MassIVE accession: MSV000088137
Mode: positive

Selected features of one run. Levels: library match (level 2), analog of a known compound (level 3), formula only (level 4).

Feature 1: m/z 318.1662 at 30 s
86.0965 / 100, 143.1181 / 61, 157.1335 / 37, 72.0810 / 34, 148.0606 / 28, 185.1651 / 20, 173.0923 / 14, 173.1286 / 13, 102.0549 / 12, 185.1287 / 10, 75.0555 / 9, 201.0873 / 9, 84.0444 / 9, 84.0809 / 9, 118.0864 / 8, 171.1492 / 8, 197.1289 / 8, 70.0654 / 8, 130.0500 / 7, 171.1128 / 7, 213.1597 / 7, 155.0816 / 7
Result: Ion C13H24N3O6+, likely [M+H]+ of C13H23N3O6; structure open. Class: Polypeptides.
Assigned peaks: 213.1597 C11H21N2O2+ | 201.0873 C8H13N2O4+ | 197.1289 C10H17N2O2+ | 185.1651 C10H21N2O+ | 185.1287 C9H17N2O2+ | 173.1286 C8H17N2O2+ | 173.0923 C7H13N2O3+ | 171.1492 C9H19N2O+ | 171.1128 C8H15N2O2+ | 157.1335 C8H17N2O+ | 155.0816 C7H11N2O2+ | 148.0606 C5H10NO4+ | 143.1181 C7H15N2O+ | 130.0500 C5H8NO3+ | 118.0864 C5H12NO2+ | 102.0549 C4H8NO2+ | 86.0965 C5H12N+ | 84.0809 C5H10N+ | 84.0444 C4H6NO+ | 75.0555 C2H7N2O+ | 72.0810 C4H10N+ | 70.0654 C4H8N+

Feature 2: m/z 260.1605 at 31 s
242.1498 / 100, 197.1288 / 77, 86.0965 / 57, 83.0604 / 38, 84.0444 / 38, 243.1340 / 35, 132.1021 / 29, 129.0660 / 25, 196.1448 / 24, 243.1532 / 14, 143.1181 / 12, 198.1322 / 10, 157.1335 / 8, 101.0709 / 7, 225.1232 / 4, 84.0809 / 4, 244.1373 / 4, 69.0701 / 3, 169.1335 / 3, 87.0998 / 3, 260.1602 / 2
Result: Ion C11H22N3O4+, likely [M+H]+ of C11H21N3O4; structure open. Class: Carboxylic acids and derivatives.
Ranked candidates for C11H21N3O4 [M+H]+: 0.10 Gln-Ile, CCC(C)C(NC(=O)C(N)CCC(N)=O)C(=O)O | 0.06 Gln-Leu, CC(C)CC(NC(=O)C(N)CCC(N)=O)C(=O)O | 0.84 none of these
Assigned peaks: 260.1602 C11H22N3O4+ (precursor) | 243.1340 C11H19N2O4+ | 242.1498 C11H20N3O3+ | 225.1232 C11H17N2O3+ | 197.1288 C10H17N2O2+ | 196.1448 C10H18N3O+ | 157.1335 C8H17N2O+ | 143.1181 C7H15N2O+ | 132.1021 C6H14NO2+ | 129.0660 C5H9N2O2+ | 101.0709 C4H9N2O+ | 86.0965 C5H12N+ | 84.0809 C5H10N+ | 84.0444 C4H6NO+ | 83.0604 C4H7N2+

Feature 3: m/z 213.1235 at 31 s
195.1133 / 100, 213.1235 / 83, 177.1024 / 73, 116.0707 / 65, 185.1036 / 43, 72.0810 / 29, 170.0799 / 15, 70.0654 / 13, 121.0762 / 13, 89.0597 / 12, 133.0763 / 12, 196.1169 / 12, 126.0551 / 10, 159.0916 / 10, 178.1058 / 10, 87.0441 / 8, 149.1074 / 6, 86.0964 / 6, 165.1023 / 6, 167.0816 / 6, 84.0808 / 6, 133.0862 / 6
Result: Ion C10H17N2O3+, likely [M+H]+ of C10H16N2O3; structure open.
Ranked candidates for C10H16N2O3 [M+H]+: 0.16 OCCc1cnc(CCO)c(CCO)n1 (in silico) | 0.84 none of these
Assigned peaks: 213.1235 C10H17N2O3+ (precursor) | 195.1133 C10H15N2O2+ | 177.1024 C10H13N2O+ | 167.0816 C8H11N2O2+ | 165.1023 C9H13N2O+ | 159.0916 C10H11N2+ | 149.1074 C9H13N2+ | 133.0862 C6H13O3+ | 133.0763 C8H9N2+ | 126.0551 C6H8NO2+ | 121.0762 C7H9N2+ | 116.0707 C5H10NO2+ | 89.0597 C4H9O2+ | 87.0441 C4H7O2+ | 86.0964 C5H12N+ | 84.0808 C5H10N+ | 72.0810 C4H10N+ | 70.0654 C4H8N+

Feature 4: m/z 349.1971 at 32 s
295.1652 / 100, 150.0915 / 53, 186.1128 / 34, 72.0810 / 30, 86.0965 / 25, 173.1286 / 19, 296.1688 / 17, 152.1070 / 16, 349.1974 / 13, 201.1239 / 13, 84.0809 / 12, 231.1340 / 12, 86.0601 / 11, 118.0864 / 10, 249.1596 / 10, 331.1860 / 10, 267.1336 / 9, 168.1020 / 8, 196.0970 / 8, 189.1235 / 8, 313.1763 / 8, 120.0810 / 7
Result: Ion C15H29N2O7+, likely [M+H]+ of C15H28N2O7; structure open. Class: Carboxylic acids and derivatives.
Assigned peaks: 349.1974 C15H29N2O7+ (precursor) | 331.1860 C15H27N2O6+ | 313.1763 C15H25N2O5+ | 295.1652 C15H23N2O4+ | 267.1336 C13H19N2O4+ | 249.1596 C14H21N2O2+ | 231.1340 C10H19N2O4+ | 201.1239 C9H17N2O3+ | 189.1235 C8H17N2O3+ | 186.1128 C9H16NO3+ | 173.1286 C8H17N2O2+ | 168.1020 C9H14NO2+ | 152.1070 C9H14NO+ | 150.0915 C9H12NO+ | 120.0810 C8H10N+ | 118.0864 C5H12NO2+ | 86.0965 C5H12N+ | 86.0601 C4H8NO+ | 84.0809 C5H10N+ | 72.0810 C4H10N+

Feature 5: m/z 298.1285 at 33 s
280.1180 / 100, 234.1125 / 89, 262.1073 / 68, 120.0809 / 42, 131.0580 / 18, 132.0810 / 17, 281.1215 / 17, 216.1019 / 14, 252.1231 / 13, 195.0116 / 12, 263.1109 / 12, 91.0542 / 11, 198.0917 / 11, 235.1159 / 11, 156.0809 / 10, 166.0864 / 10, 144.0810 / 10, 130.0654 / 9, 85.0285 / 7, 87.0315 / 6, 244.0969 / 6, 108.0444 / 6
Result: Level 3: related to the [M+H]+ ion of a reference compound, O=CC(NC(Cc1ccccc1)C(=O)O)C(O)C(O)C(O)CO, with -CH2O (-30.0106 Da). So [M+H]+ of C14H19NO6. The scaffold is a hypothesis.
Assigned peaks: 280.1180 C14H18NO5+ | 262.1073 C14H16NO4+ | 252.1231 C13H18NO4+ | 244.0969 C14H14NO3+ | 234.1125 C13H16NO3+ | 216.1019 C13H14NO2+ | 198.0917 C13H12NO+ | 166.0864 C9H12NO2+ | 156.0809 C11H10N+ | 144.0810 C10H10N+ | 132.0810 C9H10N+ | 130.0654 C9H8N+ | 120.0809 C8H10N+ | 91.0542 C7H7+ | 85.0285 C4H5O2+

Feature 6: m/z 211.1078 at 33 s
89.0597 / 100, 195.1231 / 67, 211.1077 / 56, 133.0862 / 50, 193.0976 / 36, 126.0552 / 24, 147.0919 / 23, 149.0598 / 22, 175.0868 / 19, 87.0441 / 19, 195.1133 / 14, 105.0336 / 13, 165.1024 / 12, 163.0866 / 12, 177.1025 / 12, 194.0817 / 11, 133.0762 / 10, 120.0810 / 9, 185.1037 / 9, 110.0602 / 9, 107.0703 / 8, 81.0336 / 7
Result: The ion is C10H15N2O3+.
Assigned peaks: 211.1077 C10H15N2O3+ (precursor) | 194.0817 C10H12NO3+ | 193.0976 C10H13N2O2+ | 175.0868 C10H11N2O+ | 165.1024 C9H13N2O+ | 163.0866 C9H11N2O+ | 149.0598 C9H9O2+ | 147.0919 C9H11N2+ | 133.0862 C6H13O3+ | 133.0762 C8H9N2+ | 126.0552 C6H8NO2+ | 120.0810 C8H10N+ | 110.0602 C6H8NO+ | 107.0703 C4H11O3+ | 105.0336 C7H5O+ | 89.0597 C4H9O2+ | 87.0441 C4H7O2+ | 81.0336 C5H5O+

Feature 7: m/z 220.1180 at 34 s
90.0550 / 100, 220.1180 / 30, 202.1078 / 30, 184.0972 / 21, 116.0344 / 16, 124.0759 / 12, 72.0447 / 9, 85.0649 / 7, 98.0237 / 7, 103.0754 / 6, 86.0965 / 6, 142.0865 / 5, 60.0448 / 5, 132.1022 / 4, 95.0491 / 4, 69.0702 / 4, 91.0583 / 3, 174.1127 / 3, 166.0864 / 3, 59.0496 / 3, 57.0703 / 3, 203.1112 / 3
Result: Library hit: pantothenic acid; C9H17NO5; [M+H]+; CC(C)(CO)C(O)C(=O)NCCC(=O)O. Class: Organooxygen compounds.
Assigned peaks: 220.1180 C9H18NO5+ (precursor) | 202.1078 C9H16NO4+ | 184.0972 C9H14NO3+ | 174.1127 C8H16NO3+ | 166.0864 C9H12NO2+ | 142.0865 C7H12NO2+ | 124.0759 C7H10NO+ | 116.0344 C4H6NO3+ (piece *C(=O)NCCC(=O)O) | 103.0754 C5H11O2+ (piece *C(O)C(C)(C)CO) | 98.0237 C4H4NO2+ | 95.0491 C6H7O+ | 90.0550 C3H8NO2+ | 86.0965 C5H12N+ | 85.0649 C5H9O+ | 72.0447 C3H6NO+ | 69.0702 C5H9+ | 59.0496 C3H7O+ | 57.0703 C4H9+

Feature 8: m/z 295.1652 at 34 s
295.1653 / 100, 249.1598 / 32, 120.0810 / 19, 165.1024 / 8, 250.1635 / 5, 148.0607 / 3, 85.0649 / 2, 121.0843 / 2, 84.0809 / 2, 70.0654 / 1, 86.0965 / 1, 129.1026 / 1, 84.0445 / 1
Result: The ion is C15H23N2O4+. Class: Carboxylic acids and derivatives.
Assigned peaks: 295.1653 C15H23N2O4+ (precursor) | 249.1598 C14H21N2O2+ | 165.1024 C9H13N2O+ | 148.0607 C5H10NO4+ | 120.0810 C8H10N+ | 85.0649 C5H9O+ | 84.0809 C5H10N+

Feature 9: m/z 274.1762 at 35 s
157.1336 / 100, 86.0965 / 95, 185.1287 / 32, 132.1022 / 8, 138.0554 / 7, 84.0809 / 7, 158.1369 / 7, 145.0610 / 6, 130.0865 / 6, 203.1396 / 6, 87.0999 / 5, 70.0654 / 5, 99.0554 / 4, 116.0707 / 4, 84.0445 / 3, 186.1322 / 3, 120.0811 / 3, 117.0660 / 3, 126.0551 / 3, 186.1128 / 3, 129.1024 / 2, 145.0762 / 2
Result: Ion C12H24N3O4+, likely [M+H]+ of C12H23N3O4; structure open.
Ranked candidates for C12H23N3O4 [M+H]+: 0.17 Ala-Leu-Ala, CC(C)CC(NC(=O)C(C)N)C(=O)NC(C)C(=O)O | 0.10 Ala-Ile-Ala, CCC(C)C(NC(=O)C(C)N)C(=O)NC(C)C(=O)O | 0.07 Ala-Ala-Ile, CCC(C)C(NC(=O)C(C)NC(=O)C(C)N)C(=O)O | 0.04 Leu-Ala-Ala, CC(C)CC(N)C(=O)NC(C)C(=O)NC(C)C(=O)O | 0.62 none of these
Assigned peaks: 203.1396 C9H19N2O3+ | 185.1287 C9H17N2O2+ | 157.1336 C8H17N2O+ | 145.0610 C5H9N2O3+ | 138.0554 C7H8NO2+ | 132.1022 C6H14NO2+ | 130.0865 C6H12NO2+ | 99.0554 C4H7N2O+ | 86.0965 C5H12N+ | 84.0809 C5H10N+ | 70.0654 C4H8N+

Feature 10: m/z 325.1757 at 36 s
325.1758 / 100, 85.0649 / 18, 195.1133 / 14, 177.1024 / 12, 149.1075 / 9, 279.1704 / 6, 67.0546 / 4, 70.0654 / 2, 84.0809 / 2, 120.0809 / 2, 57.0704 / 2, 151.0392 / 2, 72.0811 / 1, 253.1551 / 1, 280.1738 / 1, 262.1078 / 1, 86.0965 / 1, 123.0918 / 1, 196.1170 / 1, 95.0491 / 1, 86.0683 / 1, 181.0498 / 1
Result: Tentative composition C16H25N2O5+.
Assigned peaks: 325.1758 C16H25N2O5+ (precursor) | 279.1704 C15H23N2O3+ | 262.1078 C14H16NO4+ | 253.1551 C13H21N2O3+ | 195.1133 C10H15N2O2+ | 181.0498 C9H9O4+ | 177.1024 C10H13N2O+ | 151.0392 C8H7O3+ | 149.1075 C9H13N2+ | 123.0918 C7H11N2+ | 120.0809 C8H10N+ | 95.0491 C6H7O+ | 86.0965 C5H12N+ | 85.0649 C5H9O+ | 84.0809 C5H10N+ | 72.0811 C4H10N+ | 70.0654 C4H8N+ | 67.0546 C5H7+ | 57.0704 C4H9+

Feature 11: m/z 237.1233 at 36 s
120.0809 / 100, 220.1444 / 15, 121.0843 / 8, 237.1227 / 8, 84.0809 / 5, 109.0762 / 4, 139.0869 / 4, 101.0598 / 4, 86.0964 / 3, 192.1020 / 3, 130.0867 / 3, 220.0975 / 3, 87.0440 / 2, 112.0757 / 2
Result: The ion is C12H17N2O3+.
Assigned peaks: 237.1227 C12H17N2O3+ (precursor) | 139.0869 C7H11N2O+ | 120.0809 C8H10N+ | 109.0762 C6H9N2+ | 84.0809 C5H10N+

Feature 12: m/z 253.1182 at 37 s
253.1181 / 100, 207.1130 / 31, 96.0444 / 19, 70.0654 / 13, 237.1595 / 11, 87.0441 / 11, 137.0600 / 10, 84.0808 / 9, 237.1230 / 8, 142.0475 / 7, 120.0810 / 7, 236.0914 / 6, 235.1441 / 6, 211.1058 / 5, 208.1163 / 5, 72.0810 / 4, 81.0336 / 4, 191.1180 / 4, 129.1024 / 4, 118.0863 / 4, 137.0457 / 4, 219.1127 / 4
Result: Ion C12H17N2O4+, likely [M+H]+ of C12H16N2O4; structure open.
Assigned peaks: 253.1181 C12H17N2O4+ (precursor) | 236.0914 C12H14NO4+ | 207.1130 C11H15N2O2+ | 191.1180 C11H15N2O+ | 137.0600 C8H9O2+ | 129.1024 C6H13N2O+ | 120.0810 C8H10N+ | 118.0863 C5H12NO2+ | 96.0444 C5H6NO+ | 87.0441 C4H7O2+ | 84.0808 C5H10N+ | 81.0336 C5H5O+ | 72.0810 C4H10N+ | 70.0654 C4H8N+
